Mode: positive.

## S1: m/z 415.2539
177.1122  10 <C8H17O4+>
133.0860  54
89.0598  100 <C4H9O2+>
87.0441  5 <C4H7O2+>
What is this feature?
Formula C18H38O10, ion [M+H]+. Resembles Nonaethylene glycol (O(CCO)CCOCCOCCOCCOCCOCCOCCOCCO) but not peak for peak; possibly an isomer. It comes off at 0.9 min.

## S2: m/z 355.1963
275.1003  3
257.0901  8
177.1125  7 <C8H17O4+>
164.9207  7
133.0859  49
89.0598  100 <C4H9O2+>
87.0440  3
82.9453  8
80.9481  15
73.0287  86 <C3H5O2+>
Annotation?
C15H31O9+; most likely C15H30O9 as [M+H]+. No structure assigned. It comes off at 1.0 min.
Candidates for C15H30O9 [M+H]+, with the chance of each: O=COCCOCCOCCOCCOCCOCCOCCO (in silico), p=0.22; something else, p=0.78

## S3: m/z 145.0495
145.0495  22 <C6H9O4+ precursor>
128.0192  9
127.0389  28 <C6H7O3+ loss of H2O>
114.0550  7
109.0284  4
99.0440  100 <C5H7O2+ loss of CH2O2>
97.0284  11 <C5H5O2+ loss of CH4O2>
85.0285  14 <C4H5O2+ loss of C2H4O2>
84.9598  7
81.0336  12 <C5H5O+ loss of CH2O2 + H2O>
71.0494  31 <C4H7O+ loss of C2H2O3>
69.0338  10 <C4H5O+ loss of C2H4O3>
57.0339  5 <C3H5O+ loss of C3H4O3>
55.0183  5 <C3H3O+ loss of C3H6O3>
Annotation?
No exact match. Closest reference: Monomethyl glutaric acid, COC(=O)CCCC(=O)O ([M+H-H2O]+ 129.0546), shifted by +15.9949 (+O). Ion formula C6H9O4+. The formula is firmer than the structure. It comes off at 0.4 min.

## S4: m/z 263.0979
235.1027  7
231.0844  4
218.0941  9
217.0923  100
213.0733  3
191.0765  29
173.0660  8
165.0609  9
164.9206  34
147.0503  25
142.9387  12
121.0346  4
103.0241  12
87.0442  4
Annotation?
Unknown. It comes off at 0.6 min.

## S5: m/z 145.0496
145.0496  22 <C6H9O4+ precursor>
127.0390  28 <C6H7O3+ loss of H2O>
122.0193  7
114.0550  22
101.0597  14 <C5H9O2+ loss of CO2>
100.0757  11
99.0441  100 <C5H7O2+ loss of CH2O2>
97.0285  11 <C5H5O2+ loss of CH4O2>
86.0601  88
85.0285  14 <C4H5O2+ loss of C2H4O2>
84.9598  16
81.0337  12 <C5H5O+ loss of CH2O2 + H2O>
71.0494  30 <C4H7O+ loss of C2H2O3>
69.0338  12 <C4H5O+ loss of C2H4O3>
Annotation?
Ion formula C6H9O4+; adduct and structure open. It comes off at 0.7 min.

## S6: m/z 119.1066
83.0856  16 <C6H11+ loss of 2 H2O>
57.0703  100 <C4H9+ loss of C2H6O2>
55.0547  18 <C4H7+ loss of C2H8O2>
Annotation?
C6H15O2+; most likely C6H14O2 as [M+H]+. No structure assigned. It comes off at 1.0 min.
Candidates for C6H14O2 [M+H]+, with the chance of each: 3,3-dimethylbutane-1,2-diol, CC(C)(C)C(O)CO, p=0.12; 2-Methyl-2,4-pentanediol, CC(O)CC(C)(C)O, p=0.09; something else, p=0.79

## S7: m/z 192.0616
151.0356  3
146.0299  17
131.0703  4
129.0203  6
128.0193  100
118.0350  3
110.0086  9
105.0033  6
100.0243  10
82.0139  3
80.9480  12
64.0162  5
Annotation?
Unknown. It comes off at 0.3 min.

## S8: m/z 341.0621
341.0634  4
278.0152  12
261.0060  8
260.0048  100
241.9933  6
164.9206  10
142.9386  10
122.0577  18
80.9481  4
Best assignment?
No annotation. It comes off at 0.6 min.

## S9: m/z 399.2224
203.0907  14 <C9H15O5+>
177.1121  9 <C8H17O4+>
164.9208  13
133.0860  54
129.0545  7 <C6H9O3+>
89.0598  100 <C4H9O2+>
87.0440  6 <C4H7O2+>
80.9481  4
73.0287  93 <C3H5O2+>
What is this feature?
C17H35O10+; most likely C17H34O10 as [M+H]+. No structure assigned. It comes off at 0.8 min.
Candidates for C17H34O10 [M+H]+, with the chance of each: O=COCCOCCOCCOCCOCCOCCOCCOCCO (in silico), p=0.17; O=C(O)CCOCCOCCOCCOCCOCCOCCOCCO, p=0.15; something else, p=0.68

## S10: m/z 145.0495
145.0496  22 <C6H9O4+ precursor>
127.0390  29 <C6H7O3+ loss of H2O>
122.0193  21
109.0285  6
102.9703  4
99.0441  100 <C5H7O2+ loss of CH2O2>
97.0285  16 <C5H5O2+ loss of CH4O2>
85.0285  24 <C4H5O2+ loss of C2H4O2>
84.9598  17
81.0337  11 <C5H5O+ loss of CH2O2 + H2O>
71.0494  28 <C4H7O+ loss of C2H2O3>
69.0338  18 <C4H5O+ loss of C2H4O3>
57.0340  6 <C3H5O+ loss of C3H4O3>
55.0183  7 <C3H3O+ loss of C3H6O3>
Which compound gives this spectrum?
Level 3: related to the [M+H-H2O]+ ion of Monomethyl glutaric acid, COC(=O)CCCC(=O)O, with +O (+15.9949 Da). Ion formula C6H9O4+. Likely change: an extra oxygen (hydroxylated or oxidized form). The link is tentative. It comes off at 0.0 min.

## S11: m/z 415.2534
177.1121  10 <C8H17O4+>
133.0859  51
89.0598  100 <C4H9O2+>
87.0442  6 <C4H7O2+>
Which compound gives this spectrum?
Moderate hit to Nonaethylene glycol, OCCOCCOCCOCCOCCOCCOCCOCCOCCO; C18H38O10 as [M+H]+. The formula is firmer than the structure. It comes off at 1.1 min.

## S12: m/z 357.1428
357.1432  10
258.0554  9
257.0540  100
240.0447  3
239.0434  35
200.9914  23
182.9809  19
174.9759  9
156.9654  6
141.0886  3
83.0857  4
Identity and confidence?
Unassigned. It comes off at 1.1 min.

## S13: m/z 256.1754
239.1490  56 <C10H23O6+ loss of NH3>
195.1227  4
177.1123  9 <C8H17O4+ from *CCOCCOCCOCCO>
151.0966  5 <C6H15O4+ from *OCCOCCOCCO>
133.0860  62
89.0598  100 <C4H9O2+ from *CCOCCO>
What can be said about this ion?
C10H22O6, seen as [M+NH4]+; assigned to pentaethylene glycol, OCCOCCOCCOCCOCCO. It comes off at 1.0 min.
Candidates for C10H22O6 [M+NH4]+, with the chance of each: pentaethylene glycol, OCCOCCOCCOCCOCCO, p=0.91; something else, p=0.09

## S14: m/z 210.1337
186.0611  4
107.0703  100 <C4H11O3+>
89.0598  40 <C4H9O2+>
87.0442  15 <C4H7O2+>
Annotation?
C8H20NO5+; most likely C8H16O5 as [M+NH4]+. No structure assigned. It comes off at 0.6 min.

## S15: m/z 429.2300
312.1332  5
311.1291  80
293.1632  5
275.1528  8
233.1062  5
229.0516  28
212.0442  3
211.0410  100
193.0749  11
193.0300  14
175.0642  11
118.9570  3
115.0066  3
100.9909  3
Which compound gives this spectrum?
Unassigned. It comes off at 1.1 min.

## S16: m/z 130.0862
130.0863  33 <C6H12NO2+ precursor>
99.0633  3
99.0440  5 <C5H7O2+ loss of CH5N>
98.0600  100 <C5H8NO+ loss of CH4O>
71.0494  34 <C4H7O+ loss of C2H5NO>
70.0654  30 <C4H8N+ loss of C2H4O2>
Which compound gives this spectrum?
Ion formula C6H12NO2+; adduct and structure open. It comes off at 0.6 min.

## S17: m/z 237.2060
101.0961  46 <C6H13O+>
83.0857  45 <C6H11+>
57.0704  100 <C4H9+>
55.0547  12 <C4H7+>
Annotation?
Ion formula C12H29O4+; adduct and structure open. It comes off at 1.0 min.

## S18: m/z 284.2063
240.1520  3
239.1491  100 <C10H23O6+ loss of C2H7N>
195.1230  5 <C8H19O5+ loss of C4H11NO>
177.1123  11
151.0968  5 <C6H15O4+>
133.0860  68
89.0598  89 <C4H9O2+>
Best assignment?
C12H30NO6+; most likely C12H26O6 as [M+NH4]+. No structure assigned. It comes off at 1.0 min.
Candidates for C12H26O6 [M+NH4]+, with the chance of each: 3,6,9,12,15-Pentaoxaheptadecan-1-ol, CCOCCOCCOCCOCCOCCO, p=0.54; something else, p=0.46

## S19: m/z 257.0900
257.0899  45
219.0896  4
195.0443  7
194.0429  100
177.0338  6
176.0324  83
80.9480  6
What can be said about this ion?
No annotation. It comes off at 0.5 min.

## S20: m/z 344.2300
327.2012  25 <C14H31O8+ loss of NH3>
177.1124  16 <C8H17O4+ from *CCOCCOCCOCCO>
175.0963  9 <C8H15O4+>
164.9208  5
151.0969  10 <C6H15O4+ from *OCCOCCOCCO>
133.0860  57
132.0657  6
89.0598  100 <C4H9O2+ from *CCOCCO>
88.0393  4
87.0442  14 <C4H7O2+>
86.0964  9
84.0810  6
80.9481  9
72.0811  6
Identity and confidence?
C14H30O8, seen as [M+NH4]+; assigned to heptaethylene glycol, OCCOCCOCCOCCOCCOCCOCCO. It comes off at 1.0 min.
Candidates for C14H30O8 [M+NH4]+, with the chance of each: heptaethylene glycol, OCCOCCOCCOCCOCCOCCOCCO, p=0.92; something else, p=0.08

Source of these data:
Source given for the study: environmental samples
MS platform: Q Exactive
Preparation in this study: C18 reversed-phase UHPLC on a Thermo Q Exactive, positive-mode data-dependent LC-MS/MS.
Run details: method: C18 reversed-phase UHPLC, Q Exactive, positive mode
Study: EMP 500 Metabolomics
Tags: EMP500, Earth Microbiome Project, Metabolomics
